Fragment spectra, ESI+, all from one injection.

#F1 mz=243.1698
98.0964	100	C6H12N+
84.0806	68	C5H10N+
98.0601	62	C5H8NO+
86.0965	40	C5H12N+
70.0652	27	C4H8N+
84.0443	25	C4H6NO+
226.1613	14
75.9417	14
-> Composition C12H23N2O3+; not identified further. Retention time: 0.6 min. Energy setting: 50.

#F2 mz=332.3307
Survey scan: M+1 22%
91.0541	100	C7H7+
332.3309	41	precursor
58.0650	40	C3H8N+
240.2684	23	C16H34N+ (loss of C7H8)
-> [M]+ of C23H42N: Benzyl-dimethyl-tetradecylammonium, CCCCCCCCCCCCCC[N+](C)(C)Cc1ccccc1, or an isomer much like it. Likely class: Benzene and substituted derivatives. Retention time: 0.7 min. Energy setting: 50.
Possible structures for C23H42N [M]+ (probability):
Benzyl-dimethyl-tetradecylammonium, CCCCCCCCCCCCCC[N+](C)(C)Cc1ccccc1 97%
none of these 3%

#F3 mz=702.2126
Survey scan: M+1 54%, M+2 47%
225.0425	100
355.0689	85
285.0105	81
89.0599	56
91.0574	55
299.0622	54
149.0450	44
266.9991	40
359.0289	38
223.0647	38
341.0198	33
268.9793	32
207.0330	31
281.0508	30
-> Unassigned. Retention time: 0.8 min. Energy setting: 50.

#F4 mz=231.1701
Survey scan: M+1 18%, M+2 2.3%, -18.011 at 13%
72.0807	100	C4H10N+
86.0963	89	C5H12N+
55.0541	17	C4H7+
69.0699	11	C5H9+
105.0334	5	C7H5O+
-> Composition C11H23N2O3+; not identified further. Likely class: Carboxylic acids and derivatives. Retention time: 0.8 min. Energy setting: 50.

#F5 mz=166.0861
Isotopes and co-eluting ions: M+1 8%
120.0806	100	C8H10N+ (loss of CH2O2)
103.0540	15	C8H7+ (loss of CH5NO2)
-> Phenylalanine, C9H11NO2, [M+H]+, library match (level 2). SMILES NC(Cc1ccccc1)C(=O)O. Class: Organic acids and derivatives > Carboxylic acids and derivatives. Retention time: 0.8 min. Energy setting: 50.

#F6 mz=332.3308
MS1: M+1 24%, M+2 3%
91.0542	100	C7H7+
58.0651	40	C3H8N+
332.3312	39	precursor
240.2685	22	C16H34N+ (loss of C7H8)
-> [M]+ of C23H42N: Benzyl-dimethyl-tetradecylammonium, CCCCCCCCCCCCCC[N+](C)(C)Cc1ccccc1, or an isomer much like it. Likely class: Benzene and substituted derivatives. Retention time: 0.7 min. Energy setting: 50.
Possible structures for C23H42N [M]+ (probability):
Benzyl-dimethyl-tetradecylammonium, CCCCCCCCCCCCCC[N+](C)(C)Cc1ccccc1 96%
none of these 4%

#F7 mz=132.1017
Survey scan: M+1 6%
86.0963	100	C5H12N+ (loss of CH2O2)
57.0333	17
44.0494	15	C2H6N+ (loss of C4H8O2)
58.0287	6
56.0495	6
86.0600	5
69.0699	5	C5H9+ (loss of CH5NO2)
-> Level 3: C6H13NO2 | [M+H]+ | Leucine or isomer | CC(C)CC(N)C(=O)O Could also be Norleucine (CCCCC(N)C(=O)O). Belongs to Organic acids and derivatives / Carboxylic acids and derivatives. Retention time: 0.8 min. Energy setting: 50.

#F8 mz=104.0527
56.0494	100	C3H6N+ (loss of CH4S)
61.0106	77	C2H5S+ (loss of C2H5N)
87.0440	14
58.0651	13	C3H8N+ (loss of CH2S)
57.0335	9
74.0599	7
98.9475	6
98.1127	6
-> Composition C4H10NS+; not identified further. Possibly formed in the source. Retention time: 0.6 min. Energy setting: 50.

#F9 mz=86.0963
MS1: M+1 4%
86.0963	100	precursor
44.0494	58	C2H6N+ (loss of C3H6)
41.0385	20	C3H5+ (loss of C2H7N)
69.0697	20	C5H9+ (loss of NH3)
43.0542	18	C3H7+ (loss of C2H5N)
57.0572	5
69.0333	4
42.0336	2	C2H4N+ (loss of C3H8)
-> Composition C5H12N+; not identified further. Possibly formed in the source. Retention time: 0.8 min. Energy setting: 50.

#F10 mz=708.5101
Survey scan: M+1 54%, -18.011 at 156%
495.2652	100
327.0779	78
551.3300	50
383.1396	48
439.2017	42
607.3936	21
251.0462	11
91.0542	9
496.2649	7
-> No annotation. Retention time: 0.7 min. Energy setting: 50.

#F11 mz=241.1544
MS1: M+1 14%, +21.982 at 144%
72.0807	100	C4H10N+
86.0966	72	C5H12N+
70.0650	52	C4H8N+
195.1497	49	C11H19N2O+ (loss of CH2O2)
55.0539	48	C4H7+
82.0650	47	C5H8N+
192.9735	40
-> Composition C12H21N2O3+; not identified further. Likely class: Carboxylic acids and derivatives. Retention time: 0.6 min. Energy setting: 50.

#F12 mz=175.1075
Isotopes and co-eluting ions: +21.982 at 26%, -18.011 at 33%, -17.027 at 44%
112.0758	100	C6H10NO+ (loss of CH5NO2)
72.0809	80	C4H10N+
84.0808	67	C5H10N+ (loss of C2H5NO3)
148.8931	52
49.9503	51
-> C7H15N2O3+; most likely C7H14N2O3 as [M+H]+. No structure assigned. Likely class: Carboxylic acids and derivatives. Retention time: 0.7 min. Energy setting: 50.
Possible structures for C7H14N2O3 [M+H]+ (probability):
N-epsilon-Formyl-L-lysine, NC(CCCCNC=O)C(=O)O 48%
none of these 52%

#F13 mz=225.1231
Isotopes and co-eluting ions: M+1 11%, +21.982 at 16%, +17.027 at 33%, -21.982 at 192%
70.0650	100	C4H8N+
181.1328	69	C10H17N2O+ (loss of CO2)
68.0493	46	C4H6N+
113.0718	42	C5H9N2O+
82.0654	41	C5H8N+
195.8486	30
198.7885	29
58.0647	28	C3H8N+
121.0438	27
-> Composition C11H17N2O3+; not identified further. Retention time: 0.6 min. Energy setting: 50.

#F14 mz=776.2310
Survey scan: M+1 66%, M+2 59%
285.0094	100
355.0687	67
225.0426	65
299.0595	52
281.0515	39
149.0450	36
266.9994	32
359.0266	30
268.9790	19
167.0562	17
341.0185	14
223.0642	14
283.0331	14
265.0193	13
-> No annotation. Retention time: 0.7 min. Energy setting: 50.

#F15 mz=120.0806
120.0807	100	precursor
103.0542	50	C8H7+ (loss of NH3)
74.0600	36
56.0494	32	C3H6N+ (loss of C5H4)
93.0699	9	C7H9+ (loss of HCN)
102.0552	7
91.0542	5	C7H7+ (loss of CH3N)
77.0384	3	C6H5+ (loss of C2H5N)
42.0337	3	C2H4N+ (loss of C6H6)
57.0334	3
-> Composition C8H10N+; not identified further. Possibly formed in the source. Retention time: 0.7 min. Energy setting: 50.

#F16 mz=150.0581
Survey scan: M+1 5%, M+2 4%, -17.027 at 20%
56.0494	100	C3H6N+ (loss of C2H6O2S)
61.0105	63	C2H5S+ (loss of C3H7NO2)
104.0529	33	C4H10NS+ (loss of CH2O2)
133.0321	24	C5H9O2S+ (loss of NH3)
102.0549	13	C4H8NO2+ (loss of CH4S)
87.0262	11	C4H7S+ (loss of CH5NO2)
74.0233	8	C2H4NO2+ (loss of C3H8S)
107.1351	5
143.1503	5
-> [M+H]+, C5H11NO2S, CSCCC(N)C(=O)O, Methionine [level 2]. Compound class: Organic acids and derivatives / Carboxylic acids and derivatives. Retention time: 0.7 min. Energy setting: 50.

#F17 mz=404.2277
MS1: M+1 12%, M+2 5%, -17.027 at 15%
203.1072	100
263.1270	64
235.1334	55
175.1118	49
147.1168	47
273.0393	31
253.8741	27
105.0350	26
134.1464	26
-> No annotation. Retention time: 0.7 min. Energy setting: 50.

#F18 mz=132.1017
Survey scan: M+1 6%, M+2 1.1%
86.0963	100	C5H12N+ (loss of CH2O2)
57.0334	19
44.0494	14	C2H6N+ (loss of C4H8O2)
56.0493	7
69.0696	6	C5H9+ (loss of CH5NO2)
86.0602	5
58.0286	5
-> [M+H]+ of C6H13NO2. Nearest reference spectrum Leucine, CC(C)CC(N)C(=O)O; the fit is partial, so an isomer is as likely. Could also be Norleucine (CCCCC(N)C(=O)O). Class: Organic acids and derivatives > Carboxylic acids and derivatives. Retention time: 0.7 min. Energy setting: 50.

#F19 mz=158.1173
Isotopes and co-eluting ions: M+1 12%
112.1119	100	C7H14N+ (loss of CH2O2)
56.0494	43	C3H6N+
44.0496	22	C2H6N+
84.0440	21	C4H6NO+ (loss of C4H10O)
86.0962	20	C5H12N+ (loss of C3H4O2)
112.0756	20	C6H10NO+ (loss of C2H6O)
70.0652	19	C4H8N+ (loss of C4H8O2)
158.1183	17	precursor
83.1103	12
-> C8H16NO2+; most likely C8H15NO2 as [M+H]+. No structure assigned. Likely class: Carboxylic acids and derivatives. Retention time: 0.7 min. Energy setting: 50.
Possible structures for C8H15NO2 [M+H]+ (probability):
2-(ethenylamino)-4-methylpentanoic acid, C=CNC(CC(C)C)C(=O)O 15%
2-methyl-4-(2-methylpropyl)-1,3-oxazolidin-5-one, CC(C)CC1NC(C)OC1=O 9%
2-(pentylideneamino)propanoic acid, CCCCC=NC(C)C(=O)O 6%
C=CNC(C(=O)O)C(C)CC (in silico) 5%
none of these 65%

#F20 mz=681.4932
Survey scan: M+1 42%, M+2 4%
89.0596	100
73.0283	33	C3H5O2+
133.0859	32
87.0437	23	C4H7O2+
85.1011	15	C6H13+
102.0674	8
117.0907	7	C6H13O2+
73.0647	5	C4H9O+
124.0808	5
-> Level 4: C39H68O9 | [M+H]+. Retention time: 0.8 min. Energy setting: 50.

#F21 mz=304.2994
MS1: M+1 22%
91.0541	100	C7H7+
304.2997	40	precursor
58.0650	35	C3H8N+
212.2371	26	C14H30N+ (loss of C7H8)
-> [M]+ of C21H38N: Benzododecinium, CCCCCCCCCCCC[N+](C)(C)Cc1ccccc1, or an isomer much like it. Likely class: Benzene and substituted derivatives. Retention time: 0.7 min. Energy setting: 50.
Possible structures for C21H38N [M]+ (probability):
Benzododecinium, CCCCCCCCCCCC[N+](C)(C)Cc1ccccc1 97%
none of these 3%

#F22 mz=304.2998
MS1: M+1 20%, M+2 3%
91.0541	100	C7H7+
304.2996	37	precursor
58.0650	36	C3H8N+
212.2372	25	C14H30N+ (loss of C7H8)
248.1389	5
-> [M]+ of C21H38N: Benzododecinium, CCCCCCCCCCCC[N+](C)(C)Cc1ccccc1, or an isomer much like it. Likely class: Benzene and substituted derivatives. Retention time: 0.8 min. Energy setting: 50.
Possible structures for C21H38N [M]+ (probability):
Benzododecinium, CCCCCCCCCCCC[N+](C)(C)Cc1ccccc1 97%
none of these 3%

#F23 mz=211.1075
70.0649	100	C4H8N+
98.0598	80	C5H8NO+
86.0963	33	C5H12N+
72.0808	12	C4H10N+
211.1078	12	precursor
111.0556	11	C5H7N2O+
126.0554	10	C6H8NO2+ (loss of C4H7NO)
-> Composition C10H15N2O3+; not identified further. Retention time: 0.7 min. Energy setting: 50.
Possible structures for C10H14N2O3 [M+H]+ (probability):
Cyclic-Pro-hyp, O=C1C2CC(O)CN2C(=O)C2CCCN12 10%
none of these 90%

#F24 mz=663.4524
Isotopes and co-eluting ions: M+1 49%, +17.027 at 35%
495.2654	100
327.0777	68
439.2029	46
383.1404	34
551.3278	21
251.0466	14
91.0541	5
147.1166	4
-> Unknown. Retention time: 0.7 min. Energy setting: 50.

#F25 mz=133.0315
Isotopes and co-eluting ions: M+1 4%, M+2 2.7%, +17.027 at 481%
87.0260	100	C4H7S+ (loss of CH2O2)
61.0105	97	C2H5S+ (loss of C3H4O2)
44.9792	45	CHS+ (loss of C4H8O2)
87.0994	44
133.0318	36	precursor
58.9949	13	C2H3S+ (loss of C3H6O2)
53.0385	12	C4H5+ (loss of CH4O2S)
85.0284	11	C4H5O2+ (loss of CH4S)
86.0961	11
57.0334	10	C3H5O+ (loss of C2H4OS)
-> Level 4: C5H9O2S+. Retention time: 0.6 min. Energy setting: 50.

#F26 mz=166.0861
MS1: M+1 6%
120.0807	100	C8H10N+ (loss of CH2O2)
103.0541	16	C8H7+ (loss of CH5NO2)
93.0700	4	C7H9+ (loss of C2H3NO2)
-> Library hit: Phenylalanine; C9H11NO2; [M+H]+; NC(Cc1ccccc1)C(=O)O. Compound class: Organic acids and derivatives > Carboxylic acids and derivatives. Retention time: 0.7 min. Energy setting: 50.

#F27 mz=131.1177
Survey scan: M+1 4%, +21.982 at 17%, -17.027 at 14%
86.0962	100	C5H12N+ (loss of CH3NO)
69.0699	57	C5H9+ (loss of CH6N2O)
85.0838	35
114.0914	32	C6H12NO+ (loss of NH3)
46.0287	32	CH4NO+ (loss of C5H11N)
85.0476	31
103.0541	28
131.1180	27	precursor
58.0286	17	C2H4NO+ (loss of C4H11N)
72.0806	16	C4H10N+ (loss of C2H5NO)
84.0809	16	C5H10N+ (loss of CH5NO)
-> C6H15N2O+; most likely C6H14N2O as [M+H]+. No structure assigned. Likely class: Carboxylic acids and derivatives. Retention time: 0.7 min. Energy setting: 50.
Possible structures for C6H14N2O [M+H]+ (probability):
N-(5-aminopentyl)formamide, NCCCCCNC=O 45%
none of these 55%

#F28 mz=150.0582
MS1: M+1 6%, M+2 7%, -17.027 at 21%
56.0494	100	C3H6N+ (loss of C2H6O2S)
61.0106	65	C2H5S+ (loss of C3H7NO2)
104.0528	30	C4H10NS+ (loss of CH2O2)
133.0322	22	C5H9O2S+ (loss of NH3)
87.0264	15	C4H7S+ (loss of CH5NO2)
102.0549	9	C4H8NO2+ (loss of CH4S)
74.0599	5	C3H8NO+ (loss of C2H4OS)
53.0459	5
95.0149	5
-> [M+H]+, C5H11NO2S, CSCCC(N)C(=O)O, Methionine [level 2]. Belongs to Carboxylic acids and derivatives. Retention time: 0.8 min. Energy setting: 50.

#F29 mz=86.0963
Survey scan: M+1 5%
86.0963	100	precursor
44.0494	46	C2H6N+ (loss of C3H6)
69.0698	16	C5H9+ (loss of NH3)
41.0385	16	C3H5+ (loss of C2H7N)
43.0542	14	C3H7+ (loss of C2H5N)
69.0335	3
57.0573	2
42.0338	2	C2H4N+ (loss of C3H8)
-> Composition C5H12N+; not identified further. Retention time: 0.7 min. Energy setting: 50.

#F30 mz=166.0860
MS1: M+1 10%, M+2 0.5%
120.0807	100	C8H10N+ (loss of CH2O2)
103.0540	14	C8H7+ (loss of CH5NO2)
-> Phenylalanine, C9H11NO2, [M+H]+, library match (level 2). SMILES NC(Cc1ccccc1)C(=O)O. Belongs to Organic acids and derivatives / Carboxylic acids and derivatives. Retention time: 0.7 min. Energy setting: 50.

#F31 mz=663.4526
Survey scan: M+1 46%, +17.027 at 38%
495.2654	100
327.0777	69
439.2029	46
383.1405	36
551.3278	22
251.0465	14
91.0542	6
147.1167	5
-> Unassigned. Retention time: 0.8 min. Energy setting: 50.

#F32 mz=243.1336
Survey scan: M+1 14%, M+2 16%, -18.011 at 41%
98.0964	100	C6H12N+
98.0601	60	C5H8NO+
84.0808	52	C5H10N+
84.0443	24	C4H6NO+
86.0964	23	C5H12N+
70.0653	22	C4H8N+
56.0493	12	C3H6N+
122.0087	11
-> Composition C11H19N2O4+; not identified further. Retention time: 0.6 min. Energy setting: 50.

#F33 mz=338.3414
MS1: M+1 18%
69.0698	100	C5H9+
57.0698	83	C4H9+
83.0855	66	C6H11+
55.0541	64	C4H7+
97.1010	46	C7H13+
81.0698	38	C6H9+
95.0858	28	C7H11+
71.0855	26	C5H11+
67.0543	21	C5H7+
109.1013	20	C8H13+
93.0698	19	C7H9+
91.0539	18
107.0857	16	C8H11+
97.0649	15	C6H9O+
-> C22H43NO, seen as [M+H]+: FA 22:1 amide. Belongs to fatty acid amide. Retention time: 0.8 min. Energy setting: 50.

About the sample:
Species: Escherichia coli
MS platform: Thermo Orbitrap Exploris 240
This injection: strain: clinical isolate; material: culture supernatant; time: 4 h; treatment: untreated growth control
Study: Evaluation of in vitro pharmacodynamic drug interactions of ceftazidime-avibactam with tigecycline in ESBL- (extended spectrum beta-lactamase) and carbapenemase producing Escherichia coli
